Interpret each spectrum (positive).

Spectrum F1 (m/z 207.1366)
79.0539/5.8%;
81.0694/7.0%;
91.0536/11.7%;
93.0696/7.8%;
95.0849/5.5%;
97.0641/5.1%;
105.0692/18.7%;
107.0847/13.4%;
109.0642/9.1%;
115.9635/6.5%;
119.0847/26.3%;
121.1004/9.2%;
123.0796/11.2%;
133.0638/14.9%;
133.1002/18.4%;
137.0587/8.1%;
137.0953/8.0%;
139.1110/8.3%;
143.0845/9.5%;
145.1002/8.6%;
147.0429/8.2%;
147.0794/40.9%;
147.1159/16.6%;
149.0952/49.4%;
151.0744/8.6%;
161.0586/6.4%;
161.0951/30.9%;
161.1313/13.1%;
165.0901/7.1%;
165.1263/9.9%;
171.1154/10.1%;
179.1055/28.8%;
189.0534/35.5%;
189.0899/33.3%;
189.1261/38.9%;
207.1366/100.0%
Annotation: Composition C13H19O2+; not identified further. tR 5.6 min.
Ranked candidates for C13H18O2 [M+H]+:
- 3,5,5-trimethyl-4-[(E)-3-oxobut-1-enyl]cyclohex-3-en-1-one, CC(=O)C=CC1=C(C)CC(=O)CC1(C)C, p=0.06
- 4-Oxo-b-ionone, CC(=O)C=CC1=C(C)C(=O)CCC1(C)C, p=0.04
- other, p=0.90
Assigned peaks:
- 79.0539 C6H7+ (loss of C7H12O2)
- 81.0694 C6H9+ (loss of C7H10O2)
- 91.0536 C7H7+ (loss of C6H12O2)
- 93.0696 C7H9+ (loss of C6H10O2)
- 95.0849 C7H11+ (loss of C6H8O2)
- 97.0641 C6H9O+ (loss of C7H10O)
- 105.0692 C8H9+ (loss of C5H10O2)
- 107.0847 C8H11+ (loss of C5H8O2)
- 109.0642 C7H9O+ (loss of C6H10O)
- 119.0847 C9H11+ (loss of C4H8O2)
- 121.1004 C9H13+ (loss of C4H6O2)
- 123.0796 C8H11O+ (loss of C5H8O)
- 133.0638 C9H9O+ (loss of C4H10O)
- 133.1002 C10H13+ (loss of C3H6O2)
- 137.0587 C8H9O2+ (loss of C5H10)
- 137.0953 C9H13O+ (loss of C4H6O)
- 139.1110 C9H15O+ (loss of C4H4O)
- 143.0845 C11H11+ (loss of C2H8O2)
- 145.1002 C11H13+ (loss of C2H6O2)
- 147.0794 C10H11O+ (loss of C3H8O)
- 147.1159 C11H15+ (loss of C2H4O2)
- 149.0952 C10H13O+ (loss of C3H6O)
- 151.0744 C9H11O2+ (loss of C4H8)
- 161.0951 C11H13O+ (loss of C2H6O)
- 161.1313 C12H17+ (loss of CH2O2)
- 165.0901 C10H13O2+ (loss of C3H6)
- 165.1263 C11H17O+ (loss of C2H2O)
- 171.1154 C13H15+ (loss of 2 H2O)
- 179.1055 C11H15O2+ (loss of C2H4)
- 189.1261 C13H17O+ (loss of H2O)
- 207.1366 C13H19O2+ (precursor)

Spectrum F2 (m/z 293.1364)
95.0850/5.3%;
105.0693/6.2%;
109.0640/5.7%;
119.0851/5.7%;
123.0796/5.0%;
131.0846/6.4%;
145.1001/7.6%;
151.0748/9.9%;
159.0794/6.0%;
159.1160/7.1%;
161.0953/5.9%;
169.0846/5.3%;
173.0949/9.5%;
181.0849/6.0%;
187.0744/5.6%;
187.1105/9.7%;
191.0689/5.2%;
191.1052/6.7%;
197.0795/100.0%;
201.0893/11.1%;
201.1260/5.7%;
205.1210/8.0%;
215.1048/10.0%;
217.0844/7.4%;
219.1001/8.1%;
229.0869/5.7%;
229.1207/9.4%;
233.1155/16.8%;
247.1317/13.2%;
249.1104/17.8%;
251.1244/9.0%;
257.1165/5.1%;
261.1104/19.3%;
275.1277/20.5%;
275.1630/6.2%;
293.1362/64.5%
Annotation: Composition C16H21O5+; not identified further. tR 5.6 min.
Ranked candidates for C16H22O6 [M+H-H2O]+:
- COc1c(O)c(C)c(CC=C(C)CCC(=O)O)c(O)c1OC, p=0.28
- COc1c(O)c(C)c2c(c1OC)OC(C)(CCC(=O)O)CC2, p=0.10
- other, p=0.62
Assigned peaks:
- 95.0850 C7H11+ (loss of C9H10O5)
- 105.0693 C8H9+ (loss of C8H12O5)
- 109.0640 C7H9O+ (loss of C9H12O4)
- 119.0851 C9H11+ (loss of C7H10O5)
- 123.0796 C8H11O+ (loss of C8H10O4)
- 131.0846 C10H11+ (loss of C6H10O5)
- 145.1001 C11H13+ (loss of C5H8O5)
- 151.0748 C9H11O2+ (loss of C7H10O3)
- 159.0794 C11H11O+ (loss of C5H10O4)
- 159.1160 C12H15+ (loss of C4H6O5)
- 161.0953 C11H13O+ (loss of C5H8O4)
- 169.0846 C9H13O3+ (loss of C7H8O2)
- 173.0949 C12H13O+ (loss of C4H8O4)
- 181.0849 C10H13O3+ (loss of C6H8O2)
- 187.0744 C12H11O2+ (loss of C4H10O3)
- 187.1105 C13H15O+ (loss of C3H6O4)
- 191.0689 C11H11O3+ (loss of C5H10O2)
- 191.1052 C12H15O2+ (loss of C4H6O3)
- 197.0795 C10H13O4+ (loss of C6H8O)
- 201.0893 C13H13O2+ (loss of C3H8O3)
- 201.1260 C14H17O+ (loss of C2H4O4)
- 205.1210 C13H17O2+ (loss of C3H4O3)
- 215.1048 C14H15O2+ (loss of C2H6O3)
- 217.0844 C13H13O3+ (loss of C3H8O2)
- 219.1001 C13H15O3+ (loss of C3H6O2)
- 229.1207 C15H17O2+ (loss of CH2O2 + H2O)
- 233.1155 C14H17O3+ (loss of C2H4O2)
- 247.1317 C15H19O3+ (loss of CH2O2)
- 249.1104 C14H17O4+ (loss of C2H4O)
- 257.1165 C16H17O3+ (loss of 2 H2O)
- 261.1104 C15H17O4+ (loss of CH4O)
- 293.1362 C16H21O5+ (precursor)

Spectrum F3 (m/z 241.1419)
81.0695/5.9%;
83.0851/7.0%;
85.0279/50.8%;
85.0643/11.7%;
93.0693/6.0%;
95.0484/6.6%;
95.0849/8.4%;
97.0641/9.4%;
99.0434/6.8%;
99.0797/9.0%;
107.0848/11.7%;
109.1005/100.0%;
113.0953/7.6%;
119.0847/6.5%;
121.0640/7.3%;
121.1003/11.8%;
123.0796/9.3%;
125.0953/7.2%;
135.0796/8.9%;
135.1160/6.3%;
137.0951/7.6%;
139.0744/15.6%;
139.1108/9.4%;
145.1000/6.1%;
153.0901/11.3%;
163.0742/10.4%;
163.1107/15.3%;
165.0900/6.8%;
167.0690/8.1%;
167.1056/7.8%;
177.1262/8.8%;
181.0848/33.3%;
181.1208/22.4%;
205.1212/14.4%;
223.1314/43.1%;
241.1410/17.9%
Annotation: Likely formula C13H20O4 ([M+H]+, ion C13H21O4+). tR 5.7 min.
Assigned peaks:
- 81.0695 C6H9+ (loss of C7H12O4)
- 83.0851 C6H11+ (loss of C7H10O4)
- 85.0279 C4H5O2+ (loss of C9H16O2)
- 85.0643 C5H9O+ (loss of C8H12O3)
- 93.0693 C7H9+ (loss of C6H12O4)
- 95.0484 C6H7O+ (loss of C7H14O3)
- 95.0849 C7H11+ (loss of C6H10O4)
- 97.0641 C6H9O+ (loss of C7H12O3)
- 99.0434 C5H7O2+ (loss of C8H14O2)
- 99.0797 C6H11O+ (loss of C7H10O3)
- 107.0848 C8H11+ (loss of C5H10O4)
- 109.1005 C8H13+ (loss of C5H8O4)
- 113.0953 C7H13O+ (loss of C6H8O3)
- 119.0847 C9H11+ (loss of C4H10O4)
- 121.0640 C8H9O+ (loss of C5H12O3)
- 121.1003 C9H13+ (loss of C4H8O4)
- 123.0796 C8H11O+ (loss of C5H10O3)
- 125.0953 C8H13O+ (loss of C5H8O3)
- 135.0796 C9H11O+ (loss of C4H10O3)
- 135.1160 C10H15+ (loss of C3H6O4)
- 137.0951 C9H13O+ (loss of C4H8O3)
- 139.0744 C8H11O2+ (loss of C5H10O2)
- 139.1108 C9H15O+ (loss of C4H6O3)
- 145.1000 C11H13+ (loss of C2H8O4)
- 153.0901 C9H13O2+ (loss of C4H8O2)
- 163.0742 C10H11O2+ (loss of C3H10O2)
- 163.1107 C11H15O+ (loss of C2H6O3)
- 165.0900 C10H13O2+ (loss of C3H8O2)
- 167.0690 C9H11O3+ (loss of C4H10O)
- 167.1056 C10H15O2+ (loss of C3H6O2)
- 177.1262 C12H17O+ (loss of CH2O2 + H2O)
- 181.0848 C10H13O3+ (loss of C3H8O)
- 181.1208 C11H17O2+ (loss of C2H4O2)
- 205.1212 C13H17O2+ (loss of 2 H2O)
- 223.1314 C13H19O3+ (loss of H2O)
- 241.1410 C13H21O4+ (precursor)

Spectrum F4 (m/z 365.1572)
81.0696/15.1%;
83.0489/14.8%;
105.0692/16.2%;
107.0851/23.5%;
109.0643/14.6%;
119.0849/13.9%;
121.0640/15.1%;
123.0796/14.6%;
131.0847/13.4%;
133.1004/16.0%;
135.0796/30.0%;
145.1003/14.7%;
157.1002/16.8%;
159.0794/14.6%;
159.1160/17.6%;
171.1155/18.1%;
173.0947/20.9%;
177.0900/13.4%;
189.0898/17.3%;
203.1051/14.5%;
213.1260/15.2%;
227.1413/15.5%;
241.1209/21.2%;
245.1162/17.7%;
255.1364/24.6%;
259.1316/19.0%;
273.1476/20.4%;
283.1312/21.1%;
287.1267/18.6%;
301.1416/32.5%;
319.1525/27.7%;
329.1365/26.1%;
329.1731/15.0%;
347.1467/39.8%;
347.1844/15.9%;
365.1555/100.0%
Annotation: Likely formula C19H24O7 ([M+H]+, ion C19H25O7+). tR 5.7 min.
Assigned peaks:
- 81.0696 C6H9+
- 83.0489 C5H7O+
- 105.0692 C8H9+
- 107.0851 C8H11+
- 109.0643 C7H9O+
- 119.0849 C9H11+
- 121.0640 C8H9O+
- 123.0796 C8H11O+
- 131.0847 C10H11+
- 133.1004 C10H13+
- 135.0796 C9H11O+
- 145.1003 C11H13+
- 157.1002 C12H13+
- 159.0794 C11H11O+
- 159.1160 C12H15+
- 171.1155 C13H15+ (loss of C6H10O7)
- 173.0947 C12H13O+ (loss of C7H12O6)
- 177.0900 C11H13O2+ (loss of C8H12O5)
- 189.0898 C12H13O2+ (loss of C7H12O5)
- 203.1051 C13H15O2+ (loss of C6H10O5)
- 213.1260 C15H17O+ (loss of C4H8O6)
- 227.1413 C16H19O+ (loss of C3H6O6)
- 241.1209 C16H17O2+ (loss of C3H8O5)
- 245.1162 C15H17O3+ (loss of C4H8O4)
- 255.1364 C17H19O2+ (loss of C2H6O5)
- 259.1316 C16H19O3+ (loss of C3H6O4)
- 273.1476 C17H21O3+ (loss of C2H4O4)
- 283.1312 C18H19O3+ (loss of CH6O4)
- 287.1267 C17H19O4+ (loss of C2H6O3)
- 301.1416 C18H21O4+ (loss of CH2O2 + H2O)
- 319.1525 C18H23O5+ (loss of CH2O2)
- 329.1365 C19H21O5+ (loss of 2 H2O)
- 347.1467 C19H23O6+ (loss of H2O)
- 365.1555 C19H25O7+ (precursor)

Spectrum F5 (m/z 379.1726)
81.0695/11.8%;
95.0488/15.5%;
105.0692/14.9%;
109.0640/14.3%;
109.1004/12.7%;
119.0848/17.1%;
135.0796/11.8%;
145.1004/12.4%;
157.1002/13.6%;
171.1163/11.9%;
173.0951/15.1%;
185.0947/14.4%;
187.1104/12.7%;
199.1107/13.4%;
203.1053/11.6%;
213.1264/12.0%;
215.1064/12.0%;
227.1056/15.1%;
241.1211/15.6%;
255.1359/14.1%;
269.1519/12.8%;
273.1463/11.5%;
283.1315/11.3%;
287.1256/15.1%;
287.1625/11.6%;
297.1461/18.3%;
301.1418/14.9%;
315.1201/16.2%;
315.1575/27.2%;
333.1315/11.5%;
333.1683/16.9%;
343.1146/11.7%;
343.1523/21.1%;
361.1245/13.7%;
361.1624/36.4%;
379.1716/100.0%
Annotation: Likely formula C20H26O7 ([M+H]+, ion C20H27O7+). tR 5.7 min.
Assigned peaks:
- 81.0695 C6H9+
- 95.0488 C6H7O+
- 105.0692 C8H9+
- 109.0640 C7H9O+
- 109.1004 C8H13+
- 119.0848 C9H11+
- 135.0796 C9H11O+
- 145.1004 C11H13+
- 157.1002 C12H13+
- 171.1163 C13H15+
- 173.0951 C12H13O+
- 185.0947 C13H13O+ (loss of C7H14O6)
- 187.1104 C13H15O+ (loss of C7H12O6)
- 199.1107 C14H15O+ (loss of C6H12O6)
- 203.1053 C13H15O2+ (loss of C7H12O5)
- 213.1264 C15H17O+ (loss of C5H10O6)
- 227.1056 C15H15O2+ (loss of C5H12O5)
- 241.1211 C16H17O2+ (loss of C4H10O5)
- 255.1359 C17H19O2+ (loss of C3H8O5)
- 269.1519 C18H21O2+ (loss of C2H6O5)
- 273.1463 C17H21O3+ (loss of C3H6O4)
- 283.1315 C18H19O3+ (loss of C2H8O4)
- 287.1256 C17H19O4+ (loss of C3H8O3)
- 287.1625 C18H23O3+ (loss of C2H4O4)
- 297.1461 C19H21O3+ (loss of CH6O4)
- 301.1418 C18H21O4+ (loss of C2H6O3)
- 315.1201 C18H19O5+ (loss of C2H8O2)
- 315.1575 C19H23O4+ (loss of CH2O2 + H2O)
- 333.1315 C18H21O6+ (loss of C2H6O)
- 333.1683 C19H25O5+ (loss of CH2O2)
- 343.1523 C20H23O5+ (loss of 2 H2O)
- 361.1624 C20H25O6+ (loss of H2O)
- 379.1716 C20H27O7+ (precursor)

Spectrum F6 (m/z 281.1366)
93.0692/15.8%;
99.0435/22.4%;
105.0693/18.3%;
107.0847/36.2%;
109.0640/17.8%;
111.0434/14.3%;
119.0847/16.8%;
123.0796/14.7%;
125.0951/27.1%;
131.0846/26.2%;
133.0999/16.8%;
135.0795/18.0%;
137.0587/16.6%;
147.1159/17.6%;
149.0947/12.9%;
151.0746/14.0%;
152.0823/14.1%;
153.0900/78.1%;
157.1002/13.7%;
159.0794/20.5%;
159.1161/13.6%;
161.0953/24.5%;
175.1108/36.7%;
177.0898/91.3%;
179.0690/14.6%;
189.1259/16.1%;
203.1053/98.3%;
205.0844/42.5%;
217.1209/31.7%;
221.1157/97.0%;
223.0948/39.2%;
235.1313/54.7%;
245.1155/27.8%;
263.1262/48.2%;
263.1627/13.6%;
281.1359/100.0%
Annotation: Likely formula C15H20O5 ([M+H]+, ion C15H21O5+). tR 5.7 min.
Assigned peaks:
- 93.0692 C7H9+ (loss of C8H12O5)
- 99.0435 C5H7O2+ (loss of C10H14O3)
- 105.0693 C8H9+ (loss of C7H12O5)
- 107.0847 C8H11+ (loss of C7H10O5)
- 109.0640 C7H9O+ (loss of C8H12O4)
- 111.0434 C6H7O2+ (loss of C9H14O3)
- 119.0847 C9H11+ (loss of C6H10O5)
- 123.0796 C8H11O+ (loss of C7H10O4)
- 125.0951 C8H13O+ (loss of C7H8O4)
- 131.0846 C10H11+ (loss of C5H10O5)
- 133.0999 C10H13+ (loss of C5H8O5)
- 135.0795 C9H11O+ (loss of C6H10O4)
- 137.0587 C8H9O2+ (loss of C7H12O3)
- 147.1159 C11H15+ (loss of C4H6O5)
- 149.0947 C10H13O+ (loss of C5H8O4)
- 151.0746 C9H11O2+ (loss of C6H10O3)
- 152.0823 C9H12O2+•
- 153.0900 C9H13O2+ (loss of C6H8O3)
- 157.1002 C12H13+ (loss of C3H8O5)
- 159.0794 C11H11O+ (loss of C4H10O4)
- 159.1161 C12H15+ (loss of C3H6O5)
- 161.0953 C11H13O+ (loss of C4H8O4)
- 175.1108 C12H15O+ (loss of C3H6O4)
- 177.0898 C11H13O2+ (loss of C4H8O3)
- 179.0690 C10H11O3+ (loss of C5H10O2)
- 189.1259 C13H17O+ (loss of C2H4O4)
- 203.1053 C13H15O2+ (loss of C2H6O3)
- 205.0844 C12H13O3+ (loss of C3H8O2)
- 217.1209 C14H17O2+ (loss of CH2O2 + H2O)
- 221.1157 C13H17O3+ (loss of C2H4O2)
- 223.0948 C12H15O4+ (loss of C3H6O)
- 235.1313 C14H19O3+ (loss of CH2O2)
- 245.1155 C15H17O3+ (loss of 2 H2O)
- 263.1262 C15H19O4+ (loss of H2O)
- 281.1359 C15H21O5+ (precursor)

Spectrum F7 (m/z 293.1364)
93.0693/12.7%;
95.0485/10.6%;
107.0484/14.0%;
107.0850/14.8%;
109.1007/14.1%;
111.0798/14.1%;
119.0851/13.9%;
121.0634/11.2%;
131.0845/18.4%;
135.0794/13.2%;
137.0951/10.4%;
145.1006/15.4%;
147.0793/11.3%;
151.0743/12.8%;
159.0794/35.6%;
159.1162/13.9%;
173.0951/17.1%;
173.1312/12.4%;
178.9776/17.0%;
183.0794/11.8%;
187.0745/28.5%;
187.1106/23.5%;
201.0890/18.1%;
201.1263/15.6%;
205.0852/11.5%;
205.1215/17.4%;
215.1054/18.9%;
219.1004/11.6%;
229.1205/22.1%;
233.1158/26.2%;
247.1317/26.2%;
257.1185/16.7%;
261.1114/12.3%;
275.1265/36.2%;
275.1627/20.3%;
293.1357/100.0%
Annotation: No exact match. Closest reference: a known compound, CC1C(=O)OC2C3=C(CO)C(=O)C=CC3(C)CCC12 ([M+H]+ 263.1278), shifted by +30.0106 (+CH2O). Likely C16H20O5, observed as [M+H]+. The scaffold is a hypothesis. tR 5.7 min.
Assigned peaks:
- 93.0693 C7H9+
- 95.0485 C6H7O+ (loss of C10H14O4)
- 107.0484 C7H7O+ (loss of C9H14O4)
- 107.0850 C8H11+ (loss of C8H10O5)
- 111.0798 C7H11O+ (loss of C9H10O4)
- 119.0851 C9H11+ (loss of C7H10O5)
- 121.0634 C8H9O+ (loss of C8H12O4)
- 131.0845 C10H11+ (loss of C6H10O5)
- 135.0794 C9H11O+ (loss of C7H10O4)
- 137.0951 C9H13O+ (loss of C7H8O4)
- 145.1006 C11H13+ (loss of C5H8O5)
- 147.0793 C10H11O+ (loss of C6H10O4)
- 151.0743 C9H11O2+ (loss of C7H10O3)
- 159.0794 C11H11O+ (loss of C5H10O4)
- 173.0951 C12H13O+ (loss of C4H8O4)
- 173.1312 C13H17+ (loss of C3H4O5)
- 187.0745 C12H11O2+ (loss of C4H10O3)
- 187.1106 C13H15O+ (loss of C3H6O4)
- 201.0890 C13H13O2+ (loss of C3H8O3)
- 201.1263 C14H17O+ (loss of C2H4O4)
- 205.0852 C12H13O3+ (loss of C4H8O2)
- 205.1215 C13H17O2+ (loss of C3H4O3)
- 215.1054 C14H15O2+ (loss of C2H6O3)
- 219.1004 C13H15O3+ (loss of C3H6O2)
- 229.1205 C15H17O2+ (loss of CH2O2 + H2O)
- 233.1158 C14H17O3+ (loss of C2H4O2)
- 247.1317 C15H19O3+ (loss of CH2O2)
- 275.1265 C16H19O4+ (loss of H2O)
- 293.1357 C16H21O5+ (precursor)

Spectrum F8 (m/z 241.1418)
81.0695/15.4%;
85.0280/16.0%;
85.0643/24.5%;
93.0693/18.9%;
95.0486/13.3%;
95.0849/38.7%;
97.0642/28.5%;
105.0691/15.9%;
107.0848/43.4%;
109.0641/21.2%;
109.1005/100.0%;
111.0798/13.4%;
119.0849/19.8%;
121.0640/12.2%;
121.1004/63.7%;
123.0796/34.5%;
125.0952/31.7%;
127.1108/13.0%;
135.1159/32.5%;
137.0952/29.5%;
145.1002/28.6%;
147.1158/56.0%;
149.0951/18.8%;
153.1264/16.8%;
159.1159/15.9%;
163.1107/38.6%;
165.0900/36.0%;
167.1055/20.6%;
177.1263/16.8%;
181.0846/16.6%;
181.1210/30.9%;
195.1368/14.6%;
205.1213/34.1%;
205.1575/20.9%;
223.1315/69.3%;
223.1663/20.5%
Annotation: Composition C13H21O4+; not identified further. tR 5.8 min.
Assigned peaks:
- 81.0695 C6H9+ (loss of C7H12O4)
- 85.0280 C4H5O2+ (loss of C9H16O2)
- 85.0643 C5H9O+ (loss of C8H12O3)
- 93.0693 C7H9+ (loss of C6H12O4)
- 95.0486 C6H7O+ (loss of C7H14O3)
- 95.0849 C7H11+ (loss of C6H10O4)
- 97.0642 C6H9O+ (loss of C7H12O3)
- 105.0691 C8H9+ (loss of C5H12O4)
- 107.0848 C8H11+ (loss of C5H10O4)
- 109.0641 C7H9O+ (loss of C6H12O3)
- 109.1005 C8H13+ (loss of C5H8O4)
- 111.0798 C7H11O+ (loss of C6H10O3)
- 119.0849 C9H11+ (loss of C4H10O4)
- 121.0640 C8H9O+ (loss of C5H12O3)
- 121.1004 C9H13+ (loss of C4H8O4)
- 123.0796 C8H11O+ (loss of C5H10O3)
- 125.0952 C8H13O+ (loss of C5H8O3)
- 127.1108 C8H15O+ (loss of C5H6O3)
- 135.1159 C10H15+ (loss of C3H6O4)
- 137.0952 C9H13O+ (loss of C4H8O3)
- 145.1002 C11H13+ (loss of C2H8O4)
- 147.1158 C11H15+ (loss of C2H6O4)
- 149.0951 C10H13O+ (loss of C3H8O3)
- 153.1264 C10H17O+ (loss of C3H4O3)
- 159.1159 C12H15+ (loss of CH6O4)
- 163.1107 C11H15O+ (loss of C2H6O3)
- 165.0900 C10H13O2+ (loss of C3H8O2)
- 167.1055 C10H15O2+ (loss of C3H6O2)
- 177.1263 C12H17O+ (loss of CH2O2 + H2O)
- 181.0846 C10H13O3+ (loss of C3H8O)
- 181.1210 C11H17O2+ (loss of C2H4O2)
- 195.1368 C12H19O2+ (loss of CH2O2)
- 205.1213 C13H17O2+ (loss of 2 H2O)
- 223.1315 C13H19O3+ (loss of H2O)

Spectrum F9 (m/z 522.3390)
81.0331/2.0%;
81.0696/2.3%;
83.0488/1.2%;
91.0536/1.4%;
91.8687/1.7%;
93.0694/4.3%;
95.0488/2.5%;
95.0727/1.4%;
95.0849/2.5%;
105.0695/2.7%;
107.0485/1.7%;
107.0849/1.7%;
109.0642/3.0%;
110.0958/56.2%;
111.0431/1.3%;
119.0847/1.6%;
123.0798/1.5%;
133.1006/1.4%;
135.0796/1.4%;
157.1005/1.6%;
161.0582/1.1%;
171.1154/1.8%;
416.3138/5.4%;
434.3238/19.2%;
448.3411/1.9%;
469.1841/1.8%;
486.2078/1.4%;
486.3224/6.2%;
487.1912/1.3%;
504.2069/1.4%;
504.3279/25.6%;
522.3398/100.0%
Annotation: Composition C29H48NO7+; not identified further. tR 5.8 min.
Assigned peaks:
- 81.0696 C6H9+
- 93.0694 C7H9+
- 95.0488 C6H7O+
- 95.0849 C7H11+
- 105.0695 C8H9+
- 109.0642 C7H9O+
- 110.0958 C7H12N+
- 416.3138 C26H42NO3+ (loss of C3H6O4)
- 434.3238 C26H44NO4+ (loss of C3H4O3)
- 504.3279 C29H46NO6+ (loss of H2O)
- 522.3398 C29H48NO7+ (precursor)

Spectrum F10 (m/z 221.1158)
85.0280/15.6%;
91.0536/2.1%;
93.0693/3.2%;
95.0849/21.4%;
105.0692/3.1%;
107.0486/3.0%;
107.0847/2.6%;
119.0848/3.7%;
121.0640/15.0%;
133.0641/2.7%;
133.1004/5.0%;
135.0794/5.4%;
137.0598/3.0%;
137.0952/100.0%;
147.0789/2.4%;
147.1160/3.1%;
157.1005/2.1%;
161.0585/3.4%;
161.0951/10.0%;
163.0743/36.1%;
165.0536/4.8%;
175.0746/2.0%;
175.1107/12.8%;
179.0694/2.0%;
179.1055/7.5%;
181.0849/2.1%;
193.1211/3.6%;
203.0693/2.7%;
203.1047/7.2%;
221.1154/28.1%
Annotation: Composition C13H17O3+; not identified further. tR 5.8 min.
Assigned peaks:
- 85.0280 C4H5O2+ (loss of C9H12O)
- 95.0849 C7H11+ (loss of C6H6O3)
- 121.0640 C8H9O+ (loss of C5H8O2)
- 133.1004 C10H13+ (loss of C3H4O3)
- 135.0794 C9H11O+ (loss of C4H6O2)
- 137.0952 C9H13O+ (loss of C4H4O2)
- 161.0951 C11H13O+ (loss of C2H4O2)
- 163.0743 C10H11O2+ (loss of C3H6O)
- 165.0536 C9H9O3+ (loss of C4H8)
- 175.1107 C12H15O+ (loss of CH2O2)
- 179.1055 C11H15O2+ (loss of C2H2O)
- 203.1047 C13H15O2+ (loss of H2O)
- 221.1154 C13H17O3+ (precursor)

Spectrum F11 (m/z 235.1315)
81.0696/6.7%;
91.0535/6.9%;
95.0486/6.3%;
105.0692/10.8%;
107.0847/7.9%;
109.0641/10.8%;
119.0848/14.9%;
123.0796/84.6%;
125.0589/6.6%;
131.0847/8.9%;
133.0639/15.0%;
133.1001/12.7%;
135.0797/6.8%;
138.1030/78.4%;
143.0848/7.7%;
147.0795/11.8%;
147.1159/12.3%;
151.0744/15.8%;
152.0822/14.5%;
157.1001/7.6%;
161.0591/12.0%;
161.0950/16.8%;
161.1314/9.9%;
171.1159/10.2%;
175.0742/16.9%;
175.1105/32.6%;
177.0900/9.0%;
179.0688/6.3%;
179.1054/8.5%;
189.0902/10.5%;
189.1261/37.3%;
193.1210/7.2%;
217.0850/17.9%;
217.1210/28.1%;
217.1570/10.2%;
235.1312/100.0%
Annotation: Likely formula C14H18O3 ([M+H]+, ion C14H19O3+). tR 5.9 min.
Assigned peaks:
- 81.0696 C6H9+ (loss of C8H10O3)
- 91.0535 C7H7+ (loss of C7H12O3)
- 95.0486 C6H7O+ (loss of C8H12O2)
- 105.0692 C8H9+ (loss of C6H10O3)
- 107.0847 C8H11+ (loss of C6H8O3)
- 109.0641 C7H9O+ (loss of C7H10O2)
- 119.0848 C9H11+ (loss of C5H8O3)
- 123.0796 C8H11O+ (loss of C6H8O2)
- 125.0589 C7H9O2+ (loss of C7H10O)
- 131.0847 C10H11+ (loss of C4H8O3)
- 133.0639 C9H9O+ (loss of C5H10O2)
- 133.1001 C10H13+ (loss of C4H6O3)
- 135.0797 C9H11O+ (loss of C5H8O2)
- 143.0848 C11H11+ (loss of C3H8O3)
- 147.0795 C10H11O+ (loss of C4H8O2)
- 147.1159 C11H15+ (loss of C3H4O3)
- 151.0744 C9H11O2+ (loss of C5H8O)
- 152.0822 C9H12O2+•
- 157.1001 C12H13+ (loss of C2H6O3)
- 161.0591 C10H9O2+ (loss of C4H10O)
- 161.0950 C11H13O+ (loss of C3H6O2)
- 161.1314 C12H17+ (loss of C2H2O3)
- 171.1159 C13H15+ (loss of CH2O2 + H2O)
- 175.0742 C11H11O2+ (loss of C3H8O)
- 175.1105 C12H15O+ (loss of C2H4O2)
- 177.0900 C11H13O2+ (loss of C3H6O)
- 179.0688 C10H11O3+ (loss of C4H8)
- 179.1054 C11H15O2+ (loss of C3H4O)
- 189.0902 C12H13O2+ (loss of C2H6O)
- 189.1261 C13H17O+ (loss of CH2O2)
- 193.1210 C12H17O2+ (loss of C2H2O)
- 217.1210 C14H17O2+ (loss of H2O)
- 235.1312 C14H19O3+ (precursor)

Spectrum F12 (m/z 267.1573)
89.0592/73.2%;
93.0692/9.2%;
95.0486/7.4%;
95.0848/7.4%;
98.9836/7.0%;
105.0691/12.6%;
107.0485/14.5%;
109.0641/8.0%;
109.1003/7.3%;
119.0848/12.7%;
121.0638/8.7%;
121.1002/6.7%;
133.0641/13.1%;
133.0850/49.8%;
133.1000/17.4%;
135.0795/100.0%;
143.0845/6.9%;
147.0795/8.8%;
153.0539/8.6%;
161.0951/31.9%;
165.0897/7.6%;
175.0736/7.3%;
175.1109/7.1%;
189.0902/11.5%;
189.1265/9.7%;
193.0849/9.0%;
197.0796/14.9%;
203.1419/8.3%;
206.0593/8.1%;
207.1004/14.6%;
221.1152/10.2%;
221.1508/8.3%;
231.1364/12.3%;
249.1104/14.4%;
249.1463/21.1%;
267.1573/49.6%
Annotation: Composition C15H23O4+; not identified further. tR 5.9 min.
Assigned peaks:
- 93.0692 C7H9+ (loss of C8H14O4)
- 95.0486 C6H7O+ (loss of C9H16O3)
- 95.0848 C7H11+ (loss of C8H12O4)
- 105.0691 C8H9+ (loss of C7H14O4)
- 107.0485 C7H7O+ (loss of C8H16O3)
- 109.0641 C7H9O+ (loss of C8H14O3)
- 109.1003 C8H13+ (loss of C7H10O4)
- 119.0848 C9H11+ (loss of C6H12O4)
- 121.0638 C8H9O+ (loss of C7H14O3)
- 121.1002 C9H13+ (loss of C6H10O4)
- 133.0641 C9H9O+ (loss of C6H14O3)
- 133.1000 C10H13+ (loss of C5H10O4)
- 135.0795 C9H11O+ (loss of C6H12O3)
- 143.0845 C11H11+ (loss of C4H12O4)
- 147.0795 C10H11O+ (loss of C5H12O3)
- 153.0539 C8H9O3+ (loss of C7H14O)
- 161.0951 C11H13O+ (loss of C4H10O3)
- 165.0897 C10H13O2+ (loss of C5H10O2)
- 175.1109 C12H15O+ (loss of C3H8O3)
- 189.0902 C12H13O2+ (loss of C3H10O2)
- 189.1265 C13H17O+ (loss of C2H6O3)
- 193.0849 C11H13O3+ (loss of C4H10O)
- 197.0796 C10H13O4+ (loss of C5H10)
- 203.1419 C14H19O+ (loss of CH2O2 + H2O)
- 207.1004 C12H15O3+ (loss of C3H8O)
- 221.1152 C13H17O3+ (loss of C2H6O)
- 231.1364 C15H19O2+ (loss of 2 H2O)
- 249.1463 C15H21O3+ (loss of H2O)
- 267.1573 C15H23O4+ (precursor)

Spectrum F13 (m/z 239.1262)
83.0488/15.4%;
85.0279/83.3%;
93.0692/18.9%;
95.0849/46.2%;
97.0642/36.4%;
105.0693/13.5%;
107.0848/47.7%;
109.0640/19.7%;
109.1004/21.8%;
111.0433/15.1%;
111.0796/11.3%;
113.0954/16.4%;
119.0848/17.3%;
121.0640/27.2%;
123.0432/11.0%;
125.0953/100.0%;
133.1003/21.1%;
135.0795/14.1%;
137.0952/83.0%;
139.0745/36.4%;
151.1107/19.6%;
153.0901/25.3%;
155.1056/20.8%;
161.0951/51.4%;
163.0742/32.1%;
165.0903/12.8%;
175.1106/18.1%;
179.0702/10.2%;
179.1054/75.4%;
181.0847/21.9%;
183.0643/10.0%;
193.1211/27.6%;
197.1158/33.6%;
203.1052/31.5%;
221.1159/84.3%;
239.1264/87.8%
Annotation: Composition C13H19O4+; not identified further. tR 5.9 min.
Assigned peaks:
- 83.0488 C5H7O+ (loss of C8H12O3)
- 85.0279 C4H5O2+ (loss of C9H14O2)
- 93.0692 C7H9+ (loss of C6H10O4)
- 95.0849 C7H11+ (loss of C6H8O4)
- 97.0642 C6H9O+ (loss of C7H10O3)
- 105.0693 C8H9+ (loss of C5H10O4)
- 107.0848 C8H11+ (loss of C5H8O4)
- 109.0640 C7H9O+ (loss of C6H10O3)
- 109.1004 C8H13+ (loss of C5H6O4)
- 111.0433 C6H7O2+ (loss of C7H12O2)
- 111.0796 C7H11O+ (loss of C6H8O3)
- 113.0954 C7H13O+ (loss of C6H6O3)
- 119.0848 C9H11+ (loss of C4H8O4)
- 121.0640 C8H9O+ (loss of C5H10O3)
- 123.0432 C7H7O2+ (loss of C6H12O2)
- 125.0953 C8H13O+ (loss of C5H6O3)
- 133.1003 C10H13+ (loss of C3H6O4)
- 135.0795 C9H11O+ (loss of C4H8O3)
- 137.0952 C9H13O+ (loss of C4H6O3)
- 139.0745 C8H11O2+ (loss of C5H8O2)
- 151.1107 C10H15O+ (loss of C3H4O3)
- 153.0901 C9H13O2+ (loss of C4H6O2)
- 155.1056 C9H15O2+ (loss of C4H4O2)
- 161.0951 C11H13O+ (loss of C2H6O3)
- 163.0742 C10H11O2+ (loss of C3H8O2)
- 165.0903 C10H13O2+ (loss of C3H6O2)
- 175.1106 C12H15O+ (loss of CH2O2 + H2O)
- 179.1054 C11H15O2+ (loss of C2H4O2)
- 181.0847 C10H13O3+ (loss of C3H6O)
- 183.0643 C9H11O4+ (loss of C4H8)
- 193.1211 C12H17O2+ (loss of CH2O2)
- 197.1158 C11H17O3+ (loss of C2H2O)
- 203.1052 C13H15O2+ (loss of 2 H2O)
- 221.1159 C13H17O3+ (loss of H2O)
- 239.1264 C13H19O4+ (precursor)

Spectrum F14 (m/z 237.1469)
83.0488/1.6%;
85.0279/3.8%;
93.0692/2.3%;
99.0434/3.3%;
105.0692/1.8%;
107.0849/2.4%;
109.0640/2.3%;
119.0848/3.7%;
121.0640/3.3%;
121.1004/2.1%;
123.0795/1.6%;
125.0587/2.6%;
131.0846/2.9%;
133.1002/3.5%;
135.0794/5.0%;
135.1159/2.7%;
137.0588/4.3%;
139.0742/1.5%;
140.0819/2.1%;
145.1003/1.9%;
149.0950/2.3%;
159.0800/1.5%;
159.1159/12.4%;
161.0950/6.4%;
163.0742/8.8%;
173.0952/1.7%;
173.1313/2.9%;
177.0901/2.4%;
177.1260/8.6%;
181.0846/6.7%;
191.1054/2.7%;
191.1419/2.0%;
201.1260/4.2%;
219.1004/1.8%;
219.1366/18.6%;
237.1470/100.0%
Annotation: Likely formula C14H20O3 ([M+H]+, ion C14H21O3+). tR 6.0 min.
Assigned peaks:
- 83.0488 C5H7O+ (loss of C9H14O2)
- 85.0279 C4H5O2+ (loss of C10H16O)
- 93.0692 C7H9+ (loss of C7H12O3)
- 99.0434 C5H7O2+ (loss of C9H14O)
- 105.0692 C8H9+ (loss of C6H12O3)
- 107.0849 C8H11+ (loss of C6H10O3)
- 109.0640 C7H9O+ (loss of C7H12O2)
- 119.0848 C9H11+ (loss of C5H10O3)
- 121.0640 C8H9O+ (loss of C6H12O2)
- 121.1004 C9H13+ (loss of C5H8O3)
- 123.0795 C8H11O+ (loss of C6H10O2)
- 125.0587 C7H9O2+ (loss of C7H12O)
- 131.0846 C10H11+ (loss of C4H10O3)
- 133.1002 C10H13+ (loss of C4H8O3)
- 135.0794 C9H11O+ (loss of C5H10O2)
- 135.1159 C10H15+ (loss of C4H6O3)
- 137.0588 C8H9O2+ (loss of C6H12O)
- 139.0742 C8H11O2+ (loss of C6H10O)
- 145.1003 C11H13+ (loss of C3H8O3)
- 149.0950 C10H13O+ (loss of C4H8O2)
- 159.0800 C11H11O+ (loss of C3H10O2)
- 159.1159 C12H15+ (loss of C2H6O3)
- 161.0950 C11H13O+ (loss of C3H8O2)
- 163.0742 C10H11O2+ (loss of C4H10O)
- 173.0952 C12H13O+ (loss of C2H8O2)
- 173.1313 C13H17+ (loss of CH2O2 + H2O)
- 177.0901 C11H13O2+ (loss of C3H8O)
- 177.1260 C12H17O+ (loss of C2H4O2)
- 181.0846 C10H13O3+ (loss of C4H8)
- 191.1054 C12H15O2+ (loss of C2H6O)
- 191.1419 C13H19O+ (loss of CH2O2)
- 201.1260 C14H17O+ (loss of 2 H2O)
- 219.1366 C14H19O2+ (loss of H2O)
- 237.1470 C14H21O3+ (precursor)

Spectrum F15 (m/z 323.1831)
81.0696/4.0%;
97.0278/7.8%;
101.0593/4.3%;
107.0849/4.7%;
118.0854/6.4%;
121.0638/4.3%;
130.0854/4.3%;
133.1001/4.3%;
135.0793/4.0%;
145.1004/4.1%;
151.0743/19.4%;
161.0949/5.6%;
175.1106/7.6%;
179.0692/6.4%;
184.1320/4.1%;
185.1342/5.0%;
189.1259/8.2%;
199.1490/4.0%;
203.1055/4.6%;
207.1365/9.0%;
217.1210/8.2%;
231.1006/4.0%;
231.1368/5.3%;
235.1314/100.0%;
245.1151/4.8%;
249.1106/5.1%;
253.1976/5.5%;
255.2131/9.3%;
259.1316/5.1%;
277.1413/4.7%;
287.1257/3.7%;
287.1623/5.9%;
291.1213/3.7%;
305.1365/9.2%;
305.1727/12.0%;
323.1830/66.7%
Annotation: Composition C18H27O5+; not identified further. tR 6.0 min.
Assigned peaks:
- 97.0278 C5H5O2+
- 101.0593 C5H9O2+
- 107.0849 C8H11+
- 121.0638 C8H9O+
- 133.1001 C10H13+ (loss of C8H14O5)
- 145.1004 C11H13+ (loss of C7H14O5)
- 151.0743 C9H11O2+ (loss of C9H16O3)
- 161.0949 C11H13O+ (loss of C7H14O4)
- 175.1106 C12H15O+ (loss of C6H12O4)
- 179.0692 C10H11O3+ (loss of C8H16O2)
- 189.1259 C13H17O+ (loss of C5H10O4)
- 203.1055 C13H15O2+ (loss of C5H12O3)
- 207.1365 C13H19O2+ (loss of C5H8O3)
- 217.1210 C14H17O2+ (loss of C4H10O3)
- 231.1368 C15H19O2+ (loss of C3H8O3)
- 235.1314 C14H19O3+ (loss of C4H8O2)
- 245.1151 C15H17O3+ (loss of C3H10O2)
- 249.1106 C14H17O4+ (loss of C4H10O)
- 259.1316 C16H19O3+ (loss of C2H8O2)
- 277.1413 C16H21O4+ (loss of C2H6O)
- 287.1623 C18H23O3+ (loss of 2 H2O)
- 305.1727 C18H25O4+ (loss of H2O)
- 323.1830 C18H27O5+ (precursor)

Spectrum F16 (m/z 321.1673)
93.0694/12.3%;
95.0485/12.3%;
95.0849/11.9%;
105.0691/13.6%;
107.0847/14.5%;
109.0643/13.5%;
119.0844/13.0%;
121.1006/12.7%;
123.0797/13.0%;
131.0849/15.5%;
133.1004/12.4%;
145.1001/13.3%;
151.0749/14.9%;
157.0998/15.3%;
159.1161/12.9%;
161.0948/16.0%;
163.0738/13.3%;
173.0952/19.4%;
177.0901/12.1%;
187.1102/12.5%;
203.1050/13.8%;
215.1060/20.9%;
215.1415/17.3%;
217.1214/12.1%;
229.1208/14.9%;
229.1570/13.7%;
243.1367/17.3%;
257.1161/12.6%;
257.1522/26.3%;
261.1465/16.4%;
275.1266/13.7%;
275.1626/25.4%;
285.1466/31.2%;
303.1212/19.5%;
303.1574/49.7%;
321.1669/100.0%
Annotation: Likely formula C18H24O5 ([M+H]+, ion C18H25O5+). tR 6.0 min.
Assigned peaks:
- 93.0694 C7H9+
- 95.0485 C6H7O+
- 95.0849 C7H11+
- 105.0691 C8H9+
- 107.0847 C8H11+
- 109.0643 C7H9O+
- 119.0844 C9H11+
- 121.1006 C9H13+
- 123.0797 C8H11O+ (loss of C10H14O4)
- 131.0849 C10H11+ (loss of C8H14O5)
- 133.1004 C10H13+ (loss of C8H12O5)
- 145.1001 C11H13+ (loss of C7H12O5)
- 151.0749 C9H11O2+ (loss of C9H14O3)
- 157.0998 C12H13+ (loss of C6H12O5)
- 159.1161 C12H15+ (loss of C6H10O5)
- 161.0948 C11H13O+ (loss of C7H12O4)
- 163.0738 C10H11O2+ (loss of C8H14O3)
- 173.0952 C12H13O+ (loss of C6H12O4)
- 177.0901 C11H13O2+ (loss of C7H12O3)
- 187.1102 C13H15O+ (loss of C5H10O4)
- 203.1050 C13H15O2+ (loss of C5H10O3)
- 215.1060 C14H15O2+ (loss of C4H10O3)
- 215.1415 C15H19O+ (loss of C3H6O4)
- 217.1214 C14H17O2+ (loss of C4H8O3)
- 229.1208 C15H17O2+ (loss of C3H8O3)
- 229.1570 C16H21O+ (loss of C2H4O4)
- 243.1367 C16H19O2+ (loss of C2H6O3)
- 257.1161 C16H17O3+ (loss of C2H8O2)
- 257.1522 C17H21O2+ (loss of CH2O2 + H2O)
- 261.1465 C16H21O3+ (loss of C2H4O2)
- 275.1266 C16H19O4+ (loss of C2H6O)
- 275.1626 C17H23O3+ (loss of CH2O2)
- 285.1466 C18H21O3+ (loss of 2 H2O)
- 303.1574 C18H23O4+ (loss of H2O)
- 321.1669 C18H25O5+ (precursor)

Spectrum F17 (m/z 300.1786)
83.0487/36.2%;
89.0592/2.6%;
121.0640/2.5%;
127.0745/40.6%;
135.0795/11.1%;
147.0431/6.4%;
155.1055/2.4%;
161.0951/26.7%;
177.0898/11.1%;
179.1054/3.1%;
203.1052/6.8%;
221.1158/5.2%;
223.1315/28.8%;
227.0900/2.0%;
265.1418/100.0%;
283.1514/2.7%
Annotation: Composition C15H26NO5+; not identified further. tR 6.0 min.
Assigned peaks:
- 83.0487 C5H7O+
- 127.0745 C7H11O2+ (loss of C8H15NO3)
- 135.0795 C9H11O+ (loss of C6H15NO4)
- 147.0431 C9H7O2+ (loss of C6H19NO3)
- 161.0951 C11H13O+ (loss of C4H13NO4)
- 203.1052 C13H15O2+ (loss of C2H11NO3)
- 221.1158 C13H17O3+ (loss of C2H9NO2)
- 223.1315 C13H19O3+ (loss of C2H7NO2)
- 265.1418 C15H21O4+ (loss of H2O + NH3)

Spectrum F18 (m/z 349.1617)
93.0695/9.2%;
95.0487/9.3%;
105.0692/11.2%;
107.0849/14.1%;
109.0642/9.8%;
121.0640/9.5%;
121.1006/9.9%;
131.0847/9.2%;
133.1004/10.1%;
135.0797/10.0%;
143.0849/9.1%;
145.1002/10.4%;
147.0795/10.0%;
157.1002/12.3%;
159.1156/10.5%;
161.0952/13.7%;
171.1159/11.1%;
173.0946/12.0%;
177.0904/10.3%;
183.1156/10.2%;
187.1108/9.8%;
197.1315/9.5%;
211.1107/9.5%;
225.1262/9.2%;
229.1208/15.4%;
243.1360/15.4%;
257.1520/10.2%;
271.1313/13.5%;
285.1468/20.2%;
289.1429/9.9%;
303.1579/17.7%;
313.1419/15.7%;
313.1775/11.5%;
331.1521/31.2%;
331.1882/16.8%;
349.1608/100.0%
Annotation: Likely formula C19H24O6 ([M+H]+, ion C19H25O6+). tR 6.1 min.
Assigned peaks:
- 93.0695 C7H9+
- 95.0487 C6H7O+
- 105.0692 C8H9+
- 107.0849 C8H11+
- 109.0642 C7H9O+
- 121.0640 C8H9O+
- 121.1006 C9H13+
- 131.0847 C10H11+
- 133.1004 C10H13+
- 135.0797 C9H11O+
- 143.0849 C11H11+
- 145.1002 C11H13+
- 147.0795 C10H11O+
- 157.1002 C12H13+ (loss of C7H12O6)
- 159.1156 C12H15+ (loss of C7H10O6)
- 161.0952 C11H13O+ (loss of C8H12O5)
- 171.1159 C13H15+ (loss of C6H10O6)
- 173.0946 C12H13O+ (loss of C7H12O5)
- 177.0904 C11H13O2+ (loss of C8H12O4)
- 183.1156 C14H15+ (loss of C5H10O6)
- 187.1108 C13H15O+ (loss of C6H10O5)
- 197.1315 C15H17+ (loss of C4H8O6)
- 211.1107 C15H15O+ (loss of C4H10O5)
- 225.1262 C16H17O+ (loss of C3H8O5)
- 229.1208 C15H17O2+ (loss of C4H8O4)
- 243.1360 C16H19O2+ (loss of C3H6O4)
- 257.1520 C17H21O2+ (loss of C2H4O4)
- 271.1313 C17H19O3+ (loss of C2H6O3)
- 285.1468 C18H21O3+ (loss of CH2O2 + H2O)
- 303.1579 C18H23O4+ (loss of CH2O2)
- 313.1419 C19H21O4+ (loss of 2 H2O)
- 331.1521 C19H23O5+ (loss of H2O)
- 349.1608 C19H25O6+ (precursor)

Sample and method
Source given for the study: environmental samples
Instrument: Q Exactive
Study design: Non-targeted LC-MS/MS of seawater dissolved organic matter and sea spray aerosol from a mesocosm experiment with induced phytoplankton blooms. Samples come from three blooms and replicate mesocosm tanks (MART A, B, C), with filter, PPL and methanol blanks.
This injection: extract: PPL solid-phase extraction; bloom: 3; material: seawater dissolved organic matter; setting: BEAST 2018 mesocosm experiment
Project: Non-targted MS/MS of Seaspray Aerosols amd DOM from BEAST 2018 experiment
